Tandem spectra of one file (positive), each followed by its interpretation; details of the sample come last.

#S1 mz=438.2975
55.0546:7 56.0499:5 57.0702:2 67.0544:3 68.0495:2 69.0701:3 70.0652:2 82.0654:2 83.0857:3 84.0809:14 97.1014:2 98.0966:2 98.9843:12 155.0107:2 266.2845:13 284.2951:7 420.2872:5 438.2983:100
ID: Ion C21H45NO6P+, likely [M+H]+ of C21H44NO6P; structure open. Confidence 0.95. Eluted at 7.7 min. CE 53.
Ranked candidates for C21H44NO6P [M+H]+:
- CCCCCCCCCCCCCCC=CNCCOP(=O)(O)OCC(O)CO (in silico) 0.06
- CCCCCCCCCCCCCCC=COCC(CO)OP(=O)(O)OCCN 0.05
- other 0.89
Assigned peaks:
- 55.0546: C4H7+
- 56.0499: C3H6N+
- 57.0702: C4H9+
- 67.0544: C5H7+
- 68.0495: C4H6N+
- 69.0701: C5H9+
- 70.0652: C4H8N+
- 82.0654: C5H8N+
- 83.0857: C6H11+
- 84.0809: C5H10N+
- 97.1014: C7H13+
- 98.0966: C6H12N+
- 98.9843: H4O4P+
- 155.0107: C3H8O5P+
- 266.2845: C18H36N+
- 284.2951: C18H38NO+
- 420.2872: C21H43NO5P+
- 438.2983: precursor

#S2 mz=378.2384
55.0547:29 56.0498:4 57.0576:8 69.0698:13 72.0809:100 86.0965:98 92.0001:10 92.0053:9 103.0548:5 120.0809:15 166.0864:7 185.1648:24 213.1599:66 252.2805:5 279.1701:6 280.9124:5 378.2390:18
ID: Ion C20H32N3O4+, likely [M+H]+ of C20H31N3O4; structure open. Likely class: Polypeptides. Confidence 0.98. Eluted at 7.5 min. CE 53.
Ranked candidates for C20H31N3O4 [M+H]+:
- Ile-Val-Phe, CCC(C)C(N)C(=O)NC(C(=O)NC(Cc1ccccc1)C(=O)O)C(C)C 0.44
- Leu-Val-Phe, CC(C)CC(N)C(=O)NC(C(=O)NC(Cc1ccccc1)C(=O)O)C(C)C 0.04
- Val-Ile-Phe, CCC(C)C(NC(=O)C(N)C(C)C)C(=O)NC(Cc1ccccc1)C(=O)O 0.03
- other 0.49
Assigned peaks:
- 55.0547: C4H7+
- 56.0498: C3H6N+
- 69.0698: C5H9+
- 72.0809: C4H10N+
- 86.0965: C5H12N+
- 92.0001: C4N2O+•
- 103.0548: C8H7+
- 120.0809: C8H10N+
- 166.0864: C9H12NO2+
- 185.1648: C10H21N2O+
- 213.1599: C11H21N2O2+
- 279.1701: C15H23N2O3+
- 378.2390: precursor

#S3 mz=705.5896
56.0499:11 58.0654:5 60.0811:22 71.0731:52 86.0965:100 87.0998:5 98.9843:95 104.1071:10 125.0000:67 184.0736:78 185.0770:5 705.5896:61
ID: SM 34:0;O2, C39H81N2O6P, [M+H]+; sphingomyelin by its class-specific fragments. Eluted at 8.7 min. CE 53.
Assigned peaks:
- 56.0499: C3H6N+
- 58.0654: C3H8N+
- 60.0811: C3H10N+
- 86.0965: C5H12N+
- 98.9843: H4O4P+
- 104.1071: C5H14NO+
- 125.0000: C2H6O4P+
- 184.0736: C5H15NO4P+
- 705.5896: precursor

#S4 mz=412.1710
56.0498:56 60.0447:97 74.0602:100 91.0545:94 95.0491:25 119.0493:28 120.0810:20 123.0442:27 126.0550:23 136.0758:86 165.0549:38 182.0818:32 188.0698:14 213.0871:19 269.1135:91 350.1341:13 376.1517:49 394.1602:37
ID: Ion C18H26N3O8+, likely [M+H]+ of C18H25N3O8; structure open. Confidence 0.99. Eluted at 7.1 min. CE 53.
Ranked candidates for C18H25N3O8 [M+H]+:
- CC(=O)NC(C(=O)NC(CO)C(=O)NC(Cc1ccc(O)cc1)C(=O)O)C(C)O (in silico) 0.21
- other 0.79
Assigned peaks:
- 56.0498: C3H6N+
- 60.0447: C2H6NO+
- 74.0602: C3H8NO+
- 91.0545: C7H7+
- 95.0491: C6H7O+
- 119.0493: C8H7O+
- 120.0810: C8H10N+
- 123.0442: C7H7O2+
- 126.0550: C6H8NO2+
- 136.0758: C8H10NO+
- 165.0549: C9H9O3+
- 182.0818: C9H12NO3+
- 213.0871: C9H13N2O4+
- 269.1135: C12H17N2O5+
- 350.1341: C16H20N3O6+
- 376.1517: C18H22N3O6+
- 394.1602: C18H24N3O7+

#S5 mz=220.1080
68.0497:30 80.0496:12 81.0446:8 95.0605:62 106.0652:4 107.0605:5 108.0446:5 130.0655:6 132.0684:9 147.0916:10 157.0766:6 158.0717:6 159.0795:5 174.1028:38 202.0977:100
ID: Ion C11H14N3O2+, likely [M+H]+ of C11H13N3O2; structure open. Confidence 0.99. Eluted at 7.3 min. CE 53.
Ranked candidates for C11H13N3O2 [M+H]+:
- O=Cc1ccc(CO)n1CCc1c[nH]cn1 (in silico) 0.15
- 2-(1H-imidazol-5-yl)-4-(1H-pyrrol-3-yl)butanoic acid, O=C(O)C(CCc1cc[nH]c1)c1cnc[nH]1 0.03
- other 0.82
Assigned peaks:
- 68.0497: C4H6N+
- 80.0496: C5H6N+
- 81.0446: C4H5N2+
- 95.0605: C5H7N2+
- 106.0652: C7H8N+
- 107.0605: C6H7N2+
- 108.0446: C6H6NO+
- 130.0655: C9H8N+
- 147.0916: C9H11N2+
- 157.0766: C10H9N2+
- 158.0717: C9H8N3+
- 174.1028: C10H12N3+
- 202.0977: C11H12N3O+

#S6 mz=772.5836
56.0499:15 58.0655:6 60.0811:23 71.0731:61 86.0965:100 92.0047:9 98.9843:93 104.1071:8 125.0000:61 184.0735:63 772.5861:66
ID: Composition C43H83NO8P+; not identified further. Confidence 0.97. Eluted at 8.4 min. CE 53.
Assigned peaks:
- 56.0499: C3H6N+
- 58.0655: C3H8N+
- 60.0811: C3H10N+
- 86.0965: C5H12N+
- 98.9843: H4O4P+
- 104.1071: C5H14NO+
- 125.0000: C2H6O4P+
- 184.0735: C5H15NO4P+
- 772.5861: precursor

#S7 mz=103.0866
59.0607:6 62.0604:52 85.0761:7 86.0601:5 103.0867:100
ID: Composition C4H11N2O+; not identified further. Likely class: Organonitrogen compounds. Confidence 1.00. Eluted at 9.1 min. CE 53.
Assigned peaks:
- 59.0607: C2H7N2+
- 62.0604: C2H8NO+
- 85.0761: C4H9N2+
- 86.0601: C4H8NO+
- 103.0867: precursor

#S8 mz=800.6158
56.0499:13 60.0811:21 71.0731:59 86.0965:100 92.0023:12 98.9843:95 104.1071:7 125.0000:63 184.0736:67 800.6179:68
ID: Composition C45H87NO8P+; not identified further. Likely class: Glycerophospholipids. Confidence 0.99. Eluted at 8.4 min. CE 53.
Assigned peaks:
- 56.0499: C3H6N+
- 60.0811: C3H10N+
- 86.0965: C5H12N+
- 98.9843: H4O4P+
- 104.1071: C5H14NO+
- 125.0000: C2H6O4P+
- 184.0736: C5H15NO4P+
- 800.6179: precursor

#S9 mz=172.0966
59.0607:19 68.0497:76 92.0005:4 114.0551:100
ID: Ion C8H14NO3+, likely [M+H]+ of C8H13NO3; structure open. Confidence 0.95. Eluted at 9.0 min. CE 53.
Ranked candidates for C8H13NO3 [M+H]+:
- CC(=O)CC1CCC(C(=O)O)N1 (in silico) 0.19
- other 0.81
Assigned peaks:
- 68.0497: C4H6N+
- 114.0551: C5H8NO2+

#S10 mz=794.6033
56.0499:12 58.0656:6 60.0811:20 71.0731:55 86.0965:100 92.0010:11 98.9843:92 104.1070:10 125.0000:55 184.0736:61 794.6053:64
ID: ether phosphatidylcholine; PC O-38:5; C46H84NO7P; [M+H]+. Eluted at 8.2 min. CE 53.
Assigned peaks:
- 56.0499: C3H6N+
- 58.0656: C3H8N+
- 60.0811: C3H10N+
- 86.0965: C5H12N+
- 98.9843: H4O4P+
- 104.1070: C5H14NO+
- 125.0000: C2H6O4P+
- 184.0736: C5H15NO4P+
- 794.6053: precursor

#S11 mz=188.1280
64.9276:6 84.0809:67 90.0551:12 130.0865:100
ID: Ion C9H18NO3+, likely [M+H]+ of C9H17NO3; structure open. Confidence 0.92. Eluted at 7.8 min. CE 53.
Ranked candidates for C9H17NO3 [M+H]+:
- CC(=O)CC(C)NC(C)(C)C(=O)O 0.18
- CC(=O)CC(C)(C)NC(C)C(=O)O (in silico) 0.07
- other 0.75
Assigned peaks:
- 84.0809: C5H10N+
- 90.0551: C3H8NO2+
- 130.0865: C6H12NO2+

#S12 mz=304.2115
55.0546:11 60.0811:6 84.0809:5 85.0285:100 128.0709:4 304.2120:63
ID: Fragments are those of a acylcarnitine. Mass fits CAR 8:0;O, C15H29NO5, as [M+H]+. Eluted at 7.6 min. CE 53.
Assigned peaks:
- 55.0546: C4H7+
- 60.0811: C3H10N+
- 84.0809: C5H10N+
- 85.0285: C4H5O2+
- 128.0709: C6H10NO2+
- 304.2120: precursor

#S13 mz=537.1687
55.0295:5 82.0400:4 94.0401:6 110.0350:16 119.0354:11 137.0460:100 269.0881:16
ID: Composition C20H25N8O10+; not identified further. Confidence 1.00. Eluted at 7.3 min. CE 53.
Ranked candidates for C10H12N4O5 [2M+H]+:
- Inosine, O=c1nc[nH]c2c1ncn2C1OC(CO)C(O)C1O 0.30
- other 0.70
Assigned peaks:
- 55.0295: C2H3N2+
- 82.0400: C3H4N3+
- 94.0401: C4H4N3+
- 110.0350: C4H4N3O+
- 119.0354: C5H3N4+
- 137.0460: C5H5N4O+
- 269.0881: C10H13N4O5+

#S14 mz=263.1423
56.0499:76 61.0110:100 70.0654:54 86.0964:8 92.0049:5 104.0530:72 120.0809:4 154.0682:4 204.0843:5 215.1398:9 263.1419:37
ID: Ion C11H23N2O3S+, likely [M+H]+ of C11H22N2O3S; structure open. Likely class: Carboxylic acids and derivatives. Confidence 0.96. Eluted at 7.8 min. CE 53.
Ranked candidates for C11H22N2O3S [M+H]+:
- methionylisoleucine, CCC(C)C(NC(=O)C(N)CCSC)C(=O)O 0.42
- other 0.58
Assigned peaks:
- 56.0499: C3H6N+
- 61.0110: C2H5S+
- 70.0654: C4H8N+
- 86.0964: C5H12N+
- 104.0530: C4H10NS+
- 120.0809: C8H10N+
- 154.0682: C8H12NS+
- 215.1398: C10H19N2O3+
- 263.1419: precursor

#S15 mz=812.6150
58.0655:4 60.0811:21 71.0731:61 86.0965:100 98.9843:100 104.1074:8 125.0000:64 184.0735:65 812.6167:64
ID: phosphatidylcholine; PC 38:3; C46H86NO8P; [M+H]+. Eluted at 8.4 min. CE 53.
Assigned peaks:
- 58.0655: C3H8N+
- 60.0811: C3H10N+
- 86.0965: C5H12N+
- 98.9843: H4O4P+
- 104.1074: C5H14NO+
- 125.0000: C2H6O4P+
- 184.0735: C5H15NO4P+
- 812.6167: precursor

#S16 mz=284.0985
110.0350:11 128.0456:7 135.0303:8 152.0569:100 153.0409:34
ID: Ion C10H14N5O5+, likely [M+H]+ of C10H13N5O5; structure open. Likely class: Purine nucleosides. Confidence 1.00. Eluted at 8.9 min. CE 53.
Ranked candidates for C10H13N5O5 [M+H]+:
- Guanosine, Nc1nc2c(ncn2C2OC(CO)C(O)C2O)c(=O)[nH]1 0.43
- other 0.57
Assigned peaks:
- 110.0350: C4H4N3O+
- 128.0456: C4H6N3O2+
- 135.0303: C5H3N4O+
- 152.0569: C5H6N5O+
- 153.0409: C5H5N4O2+

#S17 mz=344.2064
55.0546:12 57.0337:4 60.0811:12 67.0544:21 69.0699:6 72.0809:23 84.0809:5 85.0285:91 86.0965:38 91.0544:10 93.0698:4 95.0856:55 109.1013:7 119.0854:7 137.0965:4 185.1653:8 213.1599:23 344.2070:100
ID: Level 3: CAR 10:2;O2 | C17H29NO6 | [M+H]+. Eluted at 7.1 min. CE 53.
Assigned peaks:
- 55.0546: C4H7+
- 57.0337: C3H5O+
- 60.0811: C3H10N+
- 67.0544: C5H7+
- 69.0699: C5H9+
- 72.0809: C4H10N+
- 84.0809: C5H10N+
- 85.0285: C4H5O2+
- 86.0965: C5H12N+
- 91.0544: C7H7+
- 93.0698: C7H9+
- 95.0856: C7H11+
- 109.1013: C8H13+
- 119.0854: C9H11+
- 137.0965: C9H13O+
- 344.2070: precursor

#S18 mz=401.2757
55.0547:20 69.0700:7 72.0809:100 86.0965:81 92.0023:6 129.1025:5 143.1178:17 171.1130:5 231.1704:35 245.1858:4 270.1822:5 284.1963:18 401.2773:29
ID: Ion C19H37N4O5+, likely [M+H]+ of C19H36N4O5; structure open. Confidence 0.95. Eluted at 7.9 min. CE 53.
Ranked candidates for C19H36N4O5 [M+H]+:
- CC(C)CC(NC(=O)C(NC(=O)C(C)NC(=O)C(N)C(C)C)C(C)C)C(=O)O (in silico) 0.14
- CCC(C)C(NC(=O)C(NC(=O)C(C)NC(=O)C(N)C(C)C)C(C)C)C(=O)O 0.11
- other 0.75
Assigned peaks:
- 55.0547: C4H7+
- 69.0700: C5H9+
- 72.0809: C4H10N+
- 86.0965: C5H12N+
- 129.1025: C6H13N2O+
- 143.1178: C7H15N2O+
- 171.1130: C8H15N2O2+
- 231.1704: C11H23N2O3+
- 245.1858: C12H25N2O3+
- 270.1822: C13H24N3O3+
- 284.1963: C14H26N3O3+
- 401.2773: precursor

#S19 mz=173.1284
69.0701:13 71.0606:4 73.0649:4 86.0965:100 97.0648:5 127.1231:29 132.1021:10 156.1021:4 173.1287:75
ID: Ion C8H17N2O2+, likely [M+H]+ of C8H16N2O2; structure open. Likely class: Carboxylic acids and derivatives. Confidence 0.99. Eluted at 8.0 min. CE 53.
Ranked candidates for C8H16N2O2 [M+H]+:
- CC(N)=NC(CC(C)C)C(=O)O (in silico) 0.13
- other 0.87
Assigned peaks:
- 69.0701: C5H9+
- 71.0606: C3H7N2+
- 73.0649: C4H9O+
- 86.0965: C5H12N+
- 97.0648: C6H9O+
- 127.1231: C7H15N2+
- 132.1021: C6H14NO2+
- 156.1021: C8H14NO2+
- 173.1287: precursor

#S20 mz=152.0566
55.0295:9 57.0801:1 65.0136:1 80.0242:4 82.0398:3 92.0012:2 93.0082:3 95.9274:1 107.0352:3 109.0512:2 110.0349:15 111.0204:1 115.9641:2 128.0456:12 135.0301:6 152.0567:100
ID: Composition C5H6N5O+; not identified further. Likely class: Imidazopyrimidines. Confidence 1.00. Eluted at 8.9 min. CE 53.
Assigned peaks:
- 55.0295: C2H3N2+
- 65.0136: C3HN2+
- 80.0242: C3H2N3+
- 82.0398: C3H4N3+
- 92.0012: C4N2O+•
- 93.0082: C4HN2O+
- 107.0352: C4H3N4+
- 109.0512: C4H5N4+
- 110.0349: C4H4N3O+
- 135.0301: C5H3N4O+
- 152.0567: precursor

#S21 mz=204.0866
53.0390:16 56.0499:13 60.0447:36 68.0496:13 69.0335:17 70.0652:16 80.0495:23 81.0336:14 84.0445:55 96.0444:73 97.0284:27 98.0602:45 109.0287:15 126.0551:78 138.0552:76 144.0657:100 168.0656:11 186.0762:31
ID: Composition C8H14NO5+; not identified further. Likely class: Organooxygen compounds. Confidence 1.00. Eluted at 7.5 min. CE 53.
Assigned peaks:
- 53.0390: C4H5+
- 56.0499: C3H6N+
- 60.0447: C2H6NO+
- 68.0496: C4H6N+
- 69.0335: C4H5O+
- 70.0652: C4H8N+
- 80.0495: C5H6N+
- 81.0336: C5H5O+
- 84.0445: C4H6NO+
- 96.0444: C5H6NO+
- 97.0284: C5H5O2+
- 98.0602: C5H8NO+
- 109.0287: C6H5O2+
- 126.0551: C6H8NO2+
- 138.0552: C7H8NO2+
- 144.0657: C6H10NO3+
- 168.0656: C8H10NO3+
- 186.0762: C8H12NO4+

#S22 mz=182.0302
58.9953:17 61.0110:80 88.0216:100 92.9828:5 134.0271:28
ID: Composition C5H12NO2S2+; not identified further. Likely class: Carboxylic acids and derivatives. Confidence 1.00. Eluted at 8.4 min. CE 53.
Assigned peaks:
- 58.9953: C2H3S+
- 61.0110: C2H5S+
- 88.0216: C3H6NS+
- 92.9828: C2H5S2+
- 134.0271: C4H8NO2S+

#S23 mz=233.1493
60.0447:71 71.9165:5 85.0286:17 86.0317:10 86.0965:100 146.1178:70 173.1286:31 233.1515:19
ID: Ion C10H21N2O4+, likely [M+H]+ of C10H20N2O4; structure open. Likely class: Carboxylic acids and derivatives. Confidence 0.97. Eluted at 7.9 min. CE 53.
Ranked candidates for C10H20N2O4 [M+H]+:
- CCC(C)C(NC(=O)C(N)CO)C(=O)OC (in silico) 0.12
- other 0.88
Assigned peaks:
- 60.0447: C2H6NO+
- 85.0286: C4H5O2+
- 86.0965: C5H12N+
- 146.1178: C7H16NO2+
- 173.1286: C8H17N2O2+
- 233.1515: precursor

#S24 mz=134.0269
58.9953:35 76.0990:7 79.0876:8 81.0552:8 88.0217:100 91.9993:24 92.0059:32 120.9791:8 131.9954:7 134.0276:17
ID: Ion C4H8NO2S+, likely [M+H]+ of C4H7NO2S; structure open. Likely class: Carboxylic acids and derivatives. Confidence 0.97. Eluted at 8.4 min. CE 53.
Ranked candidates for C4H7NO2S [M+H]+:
- Thiazolidine-4-carboxylic acid, O=C(O)C1CSCN1 0.24
- 1,3-thiazolidine-2-carboxylic acid, O=C(O)C1NCCS1 0.04
- other 0.72
Assigned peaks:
- 58.9953: C2H3S+
- 88.0217: C3H6NS+
- 134.0276: precursor

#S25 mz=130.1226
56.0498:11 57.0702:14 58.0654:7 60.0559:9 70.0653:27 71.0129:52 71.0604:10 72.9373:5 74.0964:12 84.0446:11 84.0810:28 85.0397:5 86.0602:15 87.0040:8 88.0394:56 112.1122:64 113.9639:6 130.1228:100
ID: Ion C7H16NO+, likely [M+H]+ of C7H15NO; structure open. Confidence 0.97. Eluted at 7.5 min. CE 53.
Assigned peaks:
- 56.0498: C3H6N+
- 57.0702: C4H9+
- 58.0654: C3H8N+
- 70.0653: C4H8N+
- 74.0964: C4H12N+
- 84.0810: C5H10N+
- 86.0602: C4H8NO+
- 112.1122: C7H14N+
- 130.1228: precursor

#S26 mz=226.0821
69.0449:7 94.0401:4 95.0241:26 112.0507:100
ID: Composition C9H12N3O4+; not identified further. Likely class: Diazines. Confidence 1.00. Eluted at 7.7 min. CE 53.
Assigned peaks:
- 69.0449: C3H5N2+
- 94.0401: C4H4N3+
- 95.0241: C4H3N2O+
- 112.0507: C4H6N3O+

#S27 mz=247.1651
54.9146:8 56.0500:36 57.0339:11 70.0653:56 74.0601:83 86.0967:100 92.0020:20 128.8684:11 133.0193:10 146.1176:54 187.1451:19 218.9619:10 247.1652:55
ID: Ion C11H23N2O4+, likely [M+H]+ of C11H22N2O4; structure open. Confidence 0.95. Eluted at 7.2 min. CE 53.
Ranked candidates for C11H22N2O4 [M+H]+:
- COC(=O)C(CC(C)C)NC(=O)C(N)C(C)O (in silico) 0.10
- CCC(C)C(NC(=O)C(N)C(C)O)C(=O)OC (in silico) 0.03
- other 0.87
Assigned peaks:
- 56.0500: C3H6N+
- 57.0339: C3H5O+
- 70.0653: C4H8N+
- 74.0601: C3H8NO+
- 86.0967: C5H12N+
- 146.1176: C7H16NO2+
- 187.1451: C9H19N2O2+
- 247.1652: precursor

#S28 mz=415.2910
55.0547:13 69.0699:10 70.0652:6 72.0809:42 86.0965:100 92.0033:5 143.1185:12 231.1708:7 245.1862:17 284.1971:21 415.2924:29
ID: Ion C20H39N4O5+, likely [M+H]+ of C20H38N4O5; structure open. Likely class: Polypeptides. Confidence 0.94. Eluted at 7.7 min. CE 53.
Ranked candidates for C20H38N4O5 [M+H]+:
- CCC(C)C(NC(=O)C(NC(=O)C(NC(=O)C(C)N)C(C)CC)C(C)C)C(=O)O (in silico) 0.07
- CCC(C)C(NC(=O)C(C)N)C(=O)NC(C(=O)NC(CC(C)C)C(=O)O)C(C)C (in silico) 0.03
- other 0.90
Assigned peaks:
- 55.0547: C4H7+
- 69.0699: C5H9+
- 70.0652: C4H8N+
- 72.0809: C4H10N+
- 86.0965: C5H12N+
- 143.1185: C7H15N2O+
- 231.1708: C11H23N2O3+
- 245.1862: C12H25N2O3+
- 284.1971: C14H26N3O3+
- 415.2924: precursor

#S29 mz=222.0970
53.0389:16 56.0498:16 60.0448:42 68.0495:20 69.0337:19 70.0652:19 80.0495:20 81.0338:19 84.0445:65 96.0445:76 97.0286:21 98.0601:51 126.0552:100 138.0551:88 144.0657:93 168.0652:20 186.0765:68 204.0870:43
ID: Ion C8H16NO6+, likely [M+H]+ of C8H15NO6; structure open. Likely class: Organooxygen compounds. Confidence 0.98. Eluted at 7.5 min. CE 53.
Ranked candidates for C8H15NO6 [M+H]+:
- N-acetylglucosamine, CC(=O)NC1C(O)OC(CO)C(O)C1O 0.37
- N-Acetyl-D-Mannosamine, CC(=O)NC(C=O)C(O)C(O)C(O)CO 0.11
- CC(=O)NC(C(=O)C(O)CO)C(O)CO 0.04
- other 0.48
Assigned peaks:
- 53.0389: C4H5+
- 56.0498: C3H6N+
- 60.0448: C2H6NO+
- 68.0495: C4H6N+
- 69.0337: C4H5O+
- 70.0652: C4H8N+
- 80.0495: C5H6N+
- 81.0338: C5H5O+
- 84.0445: C4H6NO+
- 96.0445: C5H6NO+
- 97.0286: C5H5O2+
- 98.0601: C5H8NO+
- 126.0552: C6H8NO2+
- 138.0551: C7H8NO2+
- 144.0657: C6H10NO3+
- 168.0652: C8H10NO3+
- 186.0765: C8H12NO4+
- 204.0870: C8H14NO5+

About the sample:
Organism or sample type: Mus musculus
Acquired on: Thermo Q Exactive Orbitrap
Sample: time: 4 h after injection; material: duodenum intestinal content; treatment: vehicle (saline); chromatography: HILIC; Merck SeQuant ZIC-HILIC (150 x 2.1 mm, 5 µm); treatment group: Vehicle; sample source: Intestinal content
Project: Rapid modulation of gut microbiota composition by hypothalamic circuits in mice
